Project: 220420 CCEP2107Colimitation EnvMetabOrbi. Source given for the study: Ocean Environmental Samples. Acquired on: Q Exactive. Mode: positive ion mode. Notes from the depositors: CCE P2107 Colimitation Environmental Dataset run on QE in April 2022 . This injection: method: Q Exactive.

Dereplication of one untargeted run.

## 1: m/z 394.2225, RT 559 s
m/z 377.1963 I 54 C21H29O6+ (loss of NH3)
m/z 359.1854 I 50 C21H27O5+ (loss of H2O + NH3)
m/z 345.1700 I 100 C20H25O5+ (loss of CH7NO)
m/z 345.1326 I 26
m/z 331.1907 I 33 C20H27O4+ (loss of CH5NO2)
m/z 327.1592 I 50 C20H23O4+ (loss of CH9NO2)
m/z 317.1750 I 54 C19H25O4+ (loss of C2H7NO2)
m/z 317.1383 I 29 C18H21O5+ (loss of C3H11NO)
m/z 313.1436 I 40 C19H21O4+ (loss of C2H11NO2)
m/z 299.1642 I 67 C19H23O3+ (loss of C2H9NO3)
m/z 285.1487 I 54 C18H21O3+
m/z 271.1692 I 26 C18H23O2+
m/z 267.1381 I 37 C18H19O2+
m/z 257.1538 I 41 C17H21O2+
m/z 243.1381 I 26 C16H19O2+
m/z 239.1435 I 34
m/z 174.1489 I 34 C9H20NO2+
m/z 98.0965 I 37
What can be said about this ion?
Composition C21H32NO6+; not identified further.

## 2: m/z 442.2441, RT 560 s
m/z 407.2097 I 36
m/z 393.1911 I 100 C21H29O7+ (loss of CH7NO)
m/z 393.1524 I 39
m/z 375.1812 I 82 C21H27O6+ (loss of CH9NO2)
m/z 361.1649 I 77 C20H25O6+ (loss of C2H11NO2)
m/z 347.1855 I 57 C20H27O5+ (loss of C2H9NO3)
m/z 343.1543 I 68 C20H23O5+ (loss of C2H13NO3)
m/z 333.1699 I 74 C19H25O5+
m/z 333.1332 I 36
m/z 315.1591 I 92 C19H23O4+
m/z 301.1436 I 71
m/z 287.1643 I 53
m/z 287.1279 I 36
m/z 283.1331 I 59
m/z 273.1486 I 56
m/z 255.1381 I 63
m/z 241.1232 I 45 C16H17O2+
m/z 213.1279 I 35 C15H17O+
What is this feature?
C22H36NO8+; most likely C22H32O8 as [M+NH4]+. No structure assigned.

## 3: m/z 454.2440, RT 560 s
m/z 419.2068 I 40 C23H31O7+ (loss of H2O + NH3)
m/z 405.1908 I 100 C22H29O7+ (loss of CH7NO)
m/z 387.1800 I 65 C22H27O6+ (loss of CH9NO2)
m/z 377.1973 I 36 C21H29O6+ (loss of C2H7NO2)
m/z 373.1650 I 54 C21H25O6+ (loss of C2H11NO2)
m/z 359.1858 I 62 C21H27O5+ (loss of C2H9NO3)
m/z 355.1542 I 41 C21H23O5+ (loss of C2H13NO3)
m/z 345.1701 I 64 C20H25O5+
m/z 345.1329 I 37
m/z 327.1595 I 82 C20H23O4+
m/z 313.1437 I 47
m/z 299.1644 I 51
m/z 295.1328 I 39
m/z 285.1487 I 56
m/z 267.1382 I 49
m/z 239.1480 I 79
m/z 133.0861 I 46 C6H13O3+
m/z 89.0599 I 57 C4H9O2+
What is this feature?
Composition C23H36NO8+; not identified further.

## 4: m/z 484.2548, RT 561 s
m/z 435.2096 I 38
m/z 417.1890 I 37
m/z 403.1782 I 31
m/z 389.1982 I 26
m/z 385.1650 I 27 C22H25O6+ (loss of C2H13NO3)
m/z 375.1812 I 28 C21H27O6+
m/z 375.1426 I 22
m/z 357.1698 I 36 C21H25O5+
m/z 343.1544 I 29
m/z 325.1436 I 26
m/z 315.1592 I 24
m/z 301.1435 I 22
m/z 297.1489 I 25
m/z 283.1329 I 24
m/z 227.1080 I 22
m/z 169.1225 I 100 C10H17O2+
m/z 117.0547 I 89 C5H9O3+
m/z 110.0966 I 23
Annotation?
Composition C24H38NO9+; not identified further.

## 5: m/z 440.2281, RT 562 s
m/z 391.1754 I 46 C21H27O7+ (loss of CH7NO)
m/z 373.1648 I 23 C21H25O6+ (loss of CH9NO2)
m/z 363.1810 I 19 C20H27O6+ (loss of C2H7NO2)
m/z 359.1492 I 25 C20H23O6+ (loss of C2H11NO2)
m/z 345.1698 I 24 C20H25O5+ (loss of C2H9NO3)
m/z 341.1388 I 15 C20H21O5+ (loss of C2H13NO3)
m/z 331.1543 I 35 C19H23O5+
m/z 313.1438 I 33 C19H21O4+
m/z 303.1592 I 15 C18H23O4+
m/z 299.1283 I 23
m/z 285.1489 I 24
m/z 271.1331 I 24
m/z 267.1408 I 17
m/z 253.1232 I 19
m/z 243.1384 I 16 C16H19O2+
m/z 169.1225 I 100 C10H17O2+
m/z 125.0962 I 18 C8H13O+
m/z 117.0547 I 79 C5H9O3+
What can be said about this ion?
C22H34NO8+; most likely C22H30O8 as [M+NH4]+. No structure assigned.

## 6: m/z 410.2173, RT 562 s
m/z 393.1882 I 47
m/z 375.1801 I 34 C21H27O6+ (loss of H2O + NH3)
m/z 361.1647 I 100 C20H25O6+ (loss of CH7NO)
m/z 343.1912 I 30
m/z 343.1547 I 41 C20H23O5+ (loss of CH9NO2)
m/z 333.1697 I 54 C19H25O5+ (loss of C2H7NO2)
m/z 329.1385 I 48 C19H21O5+ (loss of C2H11NO2)
m/z 319.1541 I 35 C18H23O5+ (loss of C3H9NO2)
m/z 315.1590 I 47 C19H23O4+ (loss of C2H9NO3)
m/z 301.1438 I 74 C18H21O4+
m/z 283.1333 I 45 C18H19O3+
m/z 273.1487 I 34 C17H21O3+
m/z 269.1176 I 29
m/z 255.1387 I 41
m/z 241.1230 I 44
m/z 213.1275 I 29 C15H17O+
m/z 195.1224 I 49 C8H19O5+
m/z 89.0598 I 32 C4H9O2+
What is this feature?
C21H32NO7+; most likely C21H28O7 as [M+NH4]+. No structure assigned.

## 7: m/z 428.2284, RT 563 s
m/z 379.1754 I 100 C20H27O7+ (loss of CH7NO)
m/z 361.1645 I 50 C20H25O6+ (loss of CH9NO2)
m/z 351.1805 I 38 C19H27O6+ (loss of C2H7NO2)
m/z 347.1491 I 83 C19H23O6+ (loss of C2H11NO2)
m/z 333.1699 I 43 C19H25O5+ (loss of C2H9NO3)
m/z 329.1384 I 46 C19H21O5+ (loss of C2H13NO3)
m/z 319.1542 I 92 C18H23O5+
m/z 315.1227 I 38 C18H19O5+
m/z 305.1386 I 36
m/z 301.1437 I 62 C18H21O4+
m/z 287.1279 I 76
m/z 273.1488 I 51
m/z 269.1174 I 40
m/z 259.1332 I 63
m/z 245.1175 I 34
m/z 241.1231 I 52
m/z 227.1075 I 45 C15H15O2+
m/z 199.1122 I 35 C14H15O+
What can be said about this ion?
C21H34NO8+; most likely C21H30O8 as [M+NH4]+. No structure assigned.

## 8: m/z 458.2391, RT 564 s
m/z 426.2688 I 65
m/z 409.1861 I 100 C21H29O8+ (loss of CH7NO)
m/z 391.1745 I 53 C21H27O7+ (loss of CH9NO2)
m/z 377.1594 I 81 C20H25O7+ (loss of C2H11NO2)
m/z 359.1486 I 54 C20H23O6+ (loss of C2H13NO3)
m/z 349.1647 I 71 C19H25O6+
m/z 331.1541 I 64 C19H23O5+
m/z 317.1386 I 74
m/z 299.1278 I 59
m/z 289.1437 I 53
m/z 271.1330 I 55
m/z 257.1173 I 55
m/z 229.1230 I 48 C15H17O2+
m/z 133.1013 I 45 C10H13+
m/z 121.1012 I 57 C9H13+
m/z 107.0856 I 56 C8H11+
m/z 93.0700 I 54 C7H9+
m/z 81.0701 I 46 C6H9+
Which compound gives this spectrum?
C22H36NO9+; most likely C22H32O9 as [M+NH4]+. No structure assigned.

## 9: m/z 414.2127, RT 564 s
m/z 365.1971 I 45
m/z 365.1594 I 100 C19H25O7+ (loss of CH7NO)
m/z 347.1856 I 52
m/z 337.1646 I 36 C18H25O6+ (loss of C2H7NO2)
m/z 333.1332 I 64 C18H21O6+ (loss of C2H11NO2)
m/z 319.1907 I 53 C19H27O4+ (loss of CH5NO4)
m/z 319.1540 I 38 C18H23O5+ (loss of C2H9NO3)
m/z 315.1594 I 39 C19H23O4+ (loss of CH9NO4)
m/z 305.1386 I 87 C17H21O5+
m/z 287.1642 I 54 C18H23O3+
m/z 287.1279 I 47 C17H19O4+
m/z 273.1122 I 67
m/z 263.1645 I 46 C16H23O3+
m/z 259.1333 I 42
m/z 245.1174 I 68
m/z 231.1019 I 39
m/z 217.1225 I 39 C14H17O2+
m/z 213.0916 I 42 C14H13O2+
Identity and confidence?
C20H32NO8+; most likely C20H28O8 as [M+NH4]+. No structure assigned.

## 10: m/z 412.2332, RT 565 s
m/z 377.1961 I 46 C21H29O6+ (loss of H2O + NH3)
m/z 363.2179 I 55
m/z 363.1798 I 100 C20H27O6+ (loss of CH7NO)
m/z 363.1426 I 43
m/z 345.1696 I 70 C20H25O5+ (loss of CH9NO2)
m/z 335.1857 I 53 C19H27O5+ (loss of C2H7NO2)
m/z 331.1908 I 46 C20H27O4+ (loss of CH7NO3)
m/z 331.1538 I 93 C19H23O5+ (loss of C2H11NO2)
m/z 317.1747 I 62 C19H25O4+ (loss of C2H9NO3)
m/z 303.1590 I 96 C18H23O4+
m/z 303.1227 I 50
m/z 285.1485 I 68 C18H21O3+
m/z 275.1278 I 47
m/z 271.1328 I 43
m/z 257.1535 I 50
m/z 243.1382 I 55
m/z 243.1016 I 41
m/z 229.1229 I 43
Identity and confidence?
C21H34NO7+; most likely C21H30O7 as [M+NH4]+. No structure assigned.

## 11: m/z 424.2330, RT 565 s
m/z 407.2089 I 37
m/z 389.1940 I 43
m/z 375.1803 I 100 C21H27O6+ (loss of CH7NO)
m/z 375.1420 I 39
m/z 357.1695 I 62 C21H25O5+ (loss of CH9NO2)
m/z 347.1855 I 51 C20H27O5+ (loss of C2H7NO2)
m/z 343.1540 I 50 C20H23O5+ (loss of C2H11NO2)
m/z 329.1747 I 57 C20H25O4+ (loss of C2H9NO3)
m/z 325.1431 I 33 C20H21O4+ (loss of C2H13NO3)
m/z 315.1590 I 62 C19H23O4+
m/z 315.1223 I 43
m/z 297.1484 I 54 C19H21O3+
m/z 287.1642 I 36 C18H23O3+
m/z 283.1326 I 35
m/z 269.1534 I 47
m/z 255.1379 I 39
m/z 255.1016 I 33
m/z 241.1230 I 35
Annotation?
C22H34NO7+; most likely C22H30O7 as [M+NH4]+. No structure assigned.

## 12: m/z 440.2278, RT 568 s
m/z 391.1752 I 100 C21H27O7+ (loss of CH7NO)
m/z 373.1644 I 47 C21H25O6+ (loss of CH9NO2)
m/z 363.1803 I 42 C20H27O6+ (loss of C2H7NO2)
m/z 359.1489 I 64 C20H23O6+ (loss of C2H11NO2)
m/z 345.1696 I 46 C20H25O5+ (loss of C2H9NO3)
m/z 341.1386 I 29 C20H21O5+ (loss of C2H13NO3)
m/z 331.1540 I 80 C19H23O5+
m/z 313.1438 I 57 C19H21O4+
m/z 303.1591 I 31 C18H23O4+
m/z 299.1280 I 51
m/z 285.1488 I 48
m/z 271.1331 I 48
m/z 257.1174 I 30
m/z 253.1233 I 39
m/z 243.1383 I 34 C16H19O2+
m/z 239.1078 I 29 C16H15O2+
m/z 225.1280 I 34 C16H17O+
m/z 211.1126 I 29 C15H15O+
Identity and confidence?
C22H34NO8+; most likely C22H30O8 as [M+NH4]+. No structure assigned.

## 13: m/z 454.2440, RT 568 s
m/z 419.2040 I 33
m/z 405.1909 I 100 C22H29O7+ (loss of CH7NO)
m/z 387.1802 I 59 C22H27O6+ (loss of CH9NO2)
m/z 373.1649 I 62 C21H25O6+ (loss of C2H11NO2)
m/z 359.1857 I 54 C21H27O5+ (loss of C2H9NO3)
m/z 355.1541 I 42 C21H23O5+ (loss of C2H13NO3)
m/z 345.1699 I 68 C20H25O5+
m/z 327.1593 I 71 C20H23O4+
m/z 313.1435 I 50
m/z 299.1642 I 42
m/z 295.1329 I 36
m/z 285.1487 I 44
m/z 267.1390 I 50
m/z 239.1470 I 50
m/z 171.1381 I 42 C10H19O2+
m/z 139.1119 I 40 C9H15O+
m/z 117.0547 I 35 C5H9O3+
m/z 89.0599 I 37 C4H9O2+
Annotation?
C23H36NO8+; most likely C23H32O8 as [M+NH4]+. No structure assigned.

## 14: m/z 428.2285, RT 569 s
m/z 379.1754 I 100 C20H27O7+ (loss of CH7NO)
m/z 361.1644 I 48 C20H25O6+ (loss of CH9NO2)
m/z 351.1813 I 36 C19H27O6+ (loss of C2H7NO2)
m/z 347.1491 I 82 C19H23O6+ (loss of C2H11NO2)
m/z 333.1700 I 43 C19H25O5+ (loss of C2H9NO3)
m/z 329.1383 I 37 C19H21O5+ (loss of C2H13NO3)
m/z 319.1545 I 85 C18H23O5+
m/z 315.1229 I 34 C18H19O5+
m/z 301.1437 I 66 C18H21O4+
m/z 287.1280 I 77
m/z 273.1489 I 40
m/z 269.1176 I 43
m/z 259.1332 I 62
m/z 245.1175 I 44
m/z 241.1229 I 47
m/z 231.1380 I 31 C15H19O2+
m/z 227.1074 I 44 C15H15O2+
m/z 199.1124 I 31 C14H15O+
Identity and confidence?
C21H34NO8+; most likely C21H30O8 as [M+NH4]+. No structure assigned.

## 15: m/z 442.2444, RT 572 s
m/z 393.1931 I 100
m/z 375.1801 I 59 C21H27O6+ (loss of CH9NO2)
m/z 361.1651 I 82 C20H25O6+ (loss of C2H11NO2)
m/z 347.1859 I 64 C20H27O5+ (loss of C2H9NO3)
m/z 343.1539 I 58 C20H23O5+ (loss of C2H13NO3)
m/z 333.1697 I 70 C19H25O5+
m/z 329.1382 I 39 C19H21O5+
m/z 315.1591 I 100 C19H23O4+
m/z 301.1436 I 62
m/z 297.1484 I 30 C19H21O3+
m/z 287.1642 I 48
m/z 283.1328 I 59
m/z 273.1486 I 55
m/z 259.1329 I 32
m/z 255.1380 I 62
m/z 241.1227 I 51 C16H17O2+
m/z 227.1432 I 39 C16H19O+
m/z 213.1277 I 45 C15H17O+
Annotation?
C22H36NO8+; most likely C22H32O8 as [M+NH4]+. No structure assigned.

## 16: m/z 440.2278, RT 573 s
m/z 391.1748 I 100 C21H27O7+ (loss of CH7NO)
m/z 373.1640 I 36 C21H25O6+ (loss of CH9NO2)
m/z 363.1803 I 47 C20H27O6+ (loss of C2H7NO2)
m/z 359.1487 I 67 C20H23O6+ (loss of C2H11NO2)
m/z 345.1696 I 43 C20H25O5+ (loss of C2H9NO3)
m/z 331.1540 I 88 C19H23O5+
m/z 313.1436 I 60 C19H21O4+
m/z 303.1590 I 36 C18H23O4+
m/z 299.1280 I 68
m/z 285.1487 I 51
m/z 271.1329 I 59
m/z 257.1173 I 33
m/z 253.1225 I 42
m/z 243.1384 I 37 C16H19O2+
m/z 239.1076 I 34 C16H15O2+
m/z 229.1227 I 32 C15H17O2+
m/z 211.1127 I 34 C15H15O+
m/z 185.1536 I 47 C11H21O2+
What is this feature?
C22H34NO8+; most likely C22H30O8 as [M+NH4]+. No structure assigned.

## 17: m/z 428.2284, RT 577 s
m/z 379.1748 I 100 C20H27O7+ (loss of CH7NO)
m/z 361.1637 I 41
m/z 351.1811 I 66 C19H27O6+ (loss of C2H7NO2)
m/z 347.1486 I 83 C19H23O6+ (loss of C2H11NO2)
m/z 333.1695 I 40 C19H25O5+ (loss of C2H9NO3)
m/z 329.1383 I 36 C19H21O5+ (loss of C2H13NO3)
m/z 319.1541 I 86 C18H23O5+
m/z 315.1225 I 41 C18H19O5+
m/z 301.1435 I 52 C18H21O4+
m/z 287.1278 I 78
m/z 273.1486 I 40
m/z 269.1173 I 31
m/z 259.1330 I 66
m/z 245.1173 I 38
m/z 241.1232 I 42
m/z 227.1076 I 48 C15H15O2+
m/z 199.1121 I 39 C14H15O+
m/z 133.1013 I 30 C10H13+
Identity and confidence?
C21H34NO8+; most likely C21H30O8 as [M+NH4]+. No structure assigned.

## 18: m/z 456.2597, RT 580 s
m/z 407.2071 I 100 C22H31O7+ (loss of CH7NO)
m/z 407.1679 I 59
m/z 389.1989 I 77
m/z 375.1809 I 88 C21H27O6+ (loss of C2H11NO2)
m/z 361.2016 I 54 C21H29O5+ (loss of C2H9NO3)
m/z 357.1699 I 67 C21H25O5+ (loss of C2H13NO3)
m/z 347.1860 I 80 C20H27O5+
m/z 347.1484 I 50
m/z 329.1751 I 94 C20H25O4+
m/z 315.1594 I 69
m/z 301.1439 I 50
m/z 297.1489 I 76
m/z 287.1642 I 54
m/z 287.1281 I 46
m/z 269.1538 I 65
m/z 255.1383 I 56
m/z 107.0857 I 50 C8H11+
m/z 104.1071 I 47
What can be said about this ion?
Composition C23H38NO8+; not identified further.

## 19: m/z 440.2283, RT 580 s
m/z 391.2140 I 35
m/z 391.1748 I 100 C21H27O7+ (loss of CH7NO)
m/z 373.1642 I 36 C21H25O6+ (loss of CH9NO2)
m/z 363.1800 I 45 C20H27O6+ (loss of C2H7NO2)
m/z 359.1488 I 73 C20H23O6+ (loss of C2H11NO2)
m/z 345.1696 I 35 C20H25O5+ (loss of C2H9NO3)
m/z 331.1540 I 86 C19H23O5+
m/z 313.1800 I 34 C20H25O3+
m/z 313.1434 I 50 C19H21O4+
m/z 303.1591 I 35 C18H23O4+
m/z 299.1278 I 59
m/z 285.1486 I 42
m/z 271.1331 I 63
m/z 257.1175 I 35
m/z 253.1239 I 43
m/z 243.1385 I 37 C16H19O2+
m/z 239.1074 I 43 C16H15O2+
m/z 211.1126 I 36 C15H15O+
What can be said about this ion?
C22H34NO8+; most likely C22H30O8 as [M+NH4]+. No structure assigned.

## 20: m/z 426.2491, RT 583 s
m/z 377.1965 I 100 C21H29O6+ (loss of CH7NO)
m/z 377.1579 I 49
m/z 359.1852 I 66 C21H27O5+ (loss of CH9NO2)
m/z 349.2012 I 39 C20H29O5+ (loss of C2H7NO2)
m/z 345.1698 I 68 C20H25O5+ (loss of C2H11NO2)
m/z 331.1906 I 48 C20H27O4+ (loss of C2H9NO3)
m/z 327.1591 I 46 C20H23O4+ (loss of C2H13NO3)
m/z 317.1749 I 73 C19H25O4+
m/z 317.1382 I 71
m/z 299.1640 I 68 C19H23O3+
m/z 285.1486 I 55
m/z 285.1125 I 43
m/z 271.1693 I 35
m/z 257.1536 I 47
m/z 257.1173 I 43
m/z 243.1385 I 43
m/z 229.1227 I 36 C15H17O2+
m/z 107.0856 I 35 C8H11+
What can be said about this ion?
C22H36NO7+; most likely C22H32O7 as [M+NH4]+. No structure assigned.

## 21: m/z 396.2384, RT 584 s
m/z 379.2118 I 44 C21H31O6+ (loss of NH3)
m/z 361.2011 I 48 C21H29O5+ (loss of H2O + NH3)
m/z 347.1857 I 100 C20H27O5+ (loss of CH7NO)
m/z 347.1481 I 44
m/z 333.2063 I 38 C20H29O4+ (loss of CH5NO2)
m/z 329.1749 I 76 C20H25O4+ (loss of CH9NO2)
m/z 319.1908 I 50 C19H27O4+ (loss of C2H7NO2)
m/z 319.1540 I 46 C18H23O5+ (loss of C3H11NO)
m/z 315.1592 I 52 C19H23O4+ (loss of C2H11NO2)
m/z 301.1799 I 85 C19H25O3+ (loss of C2H9NO3)
m/z 287.1643 I 59 C18H23O3+
m/z 287.1279 I 45
m/z 269.1538 I 66 C18H21O2+
m/z 259.1694 I 41 C17H23O2+
m/z 259.1333 I 36
m/z 245.1173 I 41
m/z 241.1589 I 38
m/z 119.0857 I 36 C9H11+
Annotation?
C21H34NO6+; most likely C21H30O6 as [M+NH4]+. No structure assigned.

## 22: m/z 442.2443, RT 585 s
m/z 393.1913 I 80 C21H29O7+ (loss of CH7NO)
m/z 375.1800 I 35 C21H27O6+ (loss of CH9NO2)
m/z 365.1969 I 38 C20H29O6+ (loss of C2H7NO2)
m/z 361.1645 I 77 C20H25O6+ (loss of C2H11NO2)
m/z 347.1857 I 74 C20H27O5+ (loss of C2H9NO3)
m/z 343.1541 I 33 C20H23O5+ (loss of C2H13NO3)
m/z 333.1700 I 89 C19H25O5+
m/z 329.1383 I 38 C19H21O5+
m/z 315.1597 I 100 C19H23O4+
m/z 301.1436 I 74
m/z 287.1642 I 40
m/z 283.1330 I 41
m/z 273.1487 I 62
m/z 259.1332 I 39
m/z 255.1386 I 51
m/z 241.1229 I 53 C16H17O2+
m/z 213.1276 I 49 C15H17O+
m/z 185.1326 I 34 C14H17+
Best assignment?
C22H36NO8+; most likely C22H32O8 as [M+NH4]+. No structure assigned.

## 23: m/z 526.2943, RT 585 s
m/z 385.2740 I 100 C25H37O3+
m/z 159.1170 I 5 C12H15+
m/z 147.1169 I 5 C11H15+
m/z 145.1013 I 9 C11H13+
m/z 143.0856 I 5 C11H11+
m/z 133.1013 I 9 C10H13+
m/z 131.0856 I 12 C10H11+
m/z 129.0699 I 5 C10H9+
m/z 121.1012 I 7 C9H13+
m/z 119.0856 I 13 C9H11+
m/z 117.0700 I 9 C9H9+
m/z 107.0856 I 11 C8H11+
m/z 105.0700 I 14 C8H9+
m/z 95.0856 I 12 C7H11+
m/z 93.0700 I 21 C7H9+
m/z 91.0543 I 21 C7H7+
m/z 81.0701 I 15 C6H9+
m/z 79.0545 I 19 C6H7+
Best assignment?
LPE 22:6, C27H44NO7P, [M+H]+; lysophosphatidylethanolamine by its class-specific fragments.

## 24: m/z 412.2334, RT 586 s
m/z 363.1800 I 100 C20H27O6+ (loss of CH7NO)
m/z 345.2064 I 37
m/z 345.1691 I 49 C20H25O5+ (loss of CH9NO2)
m/z 335.1853 I 48 C19H27O5+ (loss of C2H7NO2)
m/z 331.1904 I 35 C20H27O4+ (loss of CH7NO3)
m/z 331.1536 I 67 C19H23O5+ (loss of C2H11NO2)
m/z 317.1746 I 47 C19H25O4+ (loss of C2H9NO3)
m/z 313.1433 I 39 C19H21O4+ (loss of C2H13NO3)
m/z 303.1590 I 78 C18H23O4+
m/z 285.1485 I 66 C18H21O3+
m/z 271.1328 I 55
m/z 257.1536 I 50
m/z 243.1384 I 63
m/z 229.1227 I 41
m/z 225.1281 I 42 C16H17O+
m/z 119.0856 I 40 C9H11+
m/z 107.0856 I 35 C8H11+
m/z 95.0492 I 93 C6H7O+
Which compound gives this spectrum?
C21H34NO7+; most likely C21H30O7 as [M+NH4]+. No structure assigned.

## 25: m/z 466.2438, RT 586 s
m/z 417.1871 I 32
m/z 399.1783 I 15
m/z 389.1966 I 15 C22H29O6+ (loss of C2H7NO2)
m/z 385.1647 I 18 C22H25O6+ (loss of C2H11NO2)
m/z 371.1850 I 16 C22H27O5+ (loss of C2H9NO3)
m/z 357.1698 I 26 C21H25O5+
m/z 349.1651 I 81 C19H25O6+
m/z 339.1587 I 19 C21H23O4+
m/z 325.1433 I 15
m/z 317.1387 I 100 C18H21O5+
m/z 311.1641 I 17
m/z 297.1487 I 20
m/z 289.1439 I 33 C17H21O4+
m/z 275.1276 I 38 C16H19O4+
m/z 209.0802 I 17 C11H13O4+
m/z 205.0860 I 15 C12H13O3+
m/z 168.0785 I 18 C9H12O3+•
m/z 107.0856 I 14 C8H11+
Annotation?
C24H36NO8+; most likely C24H32O8 as [M+NH4]+. No structure assigned.

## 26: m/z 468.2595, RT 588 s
m/z 419.2077 I 27 C23H31O7+ (loss of CH7NO)
m/z 401.1946 I 12
m/z 387.1806 I 21 C22H27O6+ (loss of C2H11NO2)
m/z 373.2017 I 12 C22H29O5+ (loss of C2H9NO3)
m/z 369.1706 I 12 C22H25O5+ (loss of C2H13NO3)
m/z 359.1866 I 17 C21H27O5+
m/z 341.1754 I 17 C21H25O4+
m/z 327.1599 I 15
m/z 317.1390 I 11
m/z 299.1645 I 12
m/z 281.1540 I 13
m/z 239.1486 I 32 C10H23O6+
m/z 184.0735 I 13 C9H12O4+•
m/z 133.0860 I 20 C6H13O3+
m/z 107.0855 I 12 C8H11+
m/z 104.1070 I 100
m/z 89.0598 I 26 C4H9O2+
m/z 86.0966 I 11
Which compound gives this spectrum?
Composition C24H38NO8+; not identified further.

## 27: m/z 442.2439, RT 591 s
m/z 393.1901 I 100 C21H29O7+ (loss of CH7NO)
m/z 375.1794 I 38
m/z 365.1971 I 39 C20H29O6+ (loss of C2H7NO2)
m/z 361.1647 I 83 C20H25O6+ (loss of C2H11NO2)
m/z 343.1538 I 39 C20H23O5+ (loss of C2H13NO3)
m/z 333.1702 I 91 C19H25O5+
m/z 329.1382 I 42 C19H21O5+
m/z 315.1589 I 54 C19H23O4+
m/z 301.1436 I 76
m/z 283.1330 I 45
m/z 273.1487 I 61
m/z 269.1173 I 40
m/z 259.1330 I 34
m/z 255.1381 I 49
m/z 241.1228 I 50 C16H17O2+
m/z 231.1381 I 34 C15H19O2+
m/z 213.1279 I 37 C15H17O+
m/z 107.0856 I 37 C8H11+
Best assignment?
C22H36NO8+; most likely C22H32O8 as [M+NH4]+. No structure assigned.

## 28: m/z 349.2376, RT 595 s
m/z 331.2272 I 30 C21H31O3+ (loss of H2O)
m/z 317.2115 I 40 C20H29O3+ (loss of CH4O)
m/z 317.1747 I 26
m/z 299.2003 I 100 C20H27O2+ (loss of CH6O2)
m/z 281.1899 I 30 C20H25O+ (loss of CH8O3)
m/z 257.1538 I 20
m/z 215.1432 I 37 C15H19O+
m/z 203.1432 I 20 C14H19O+
m/z 201.1275 I 21 C14H17O+
m/z 187.1119 I 17 C13H15O+
m/z 185.0963 I 28 C13H13O+
m/z 183.1170 I 19 C14H15+
m/z 173.0963 I 18 C12H13O+
m/z 169.1013 I 17 C13H13+
m/z 157.1012 I 18 C12H13+
m/z 155.0855 I 16 C12H11+
m/z 119.0856 I 17 C9H11+
m/z 105.0700 I 19 C8H9+
What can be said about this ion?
Composition C21H33O4+; not identified further.

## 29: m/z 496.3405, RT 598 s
m/z 496.3379 I 7 C24H51NO7P+ precursor
m/z 184.0735 I 100 C5H15NO4P+
m/z 125.0000 I 6 C2H6O4P+
m/z 104.1071 I 30 C5H14NO+
m/z 86.0966 I 13 C5H12N+
Identity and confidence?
lysophosphatidylcholine; LPC 16:0; C24H50NO7P; [M+H]+.
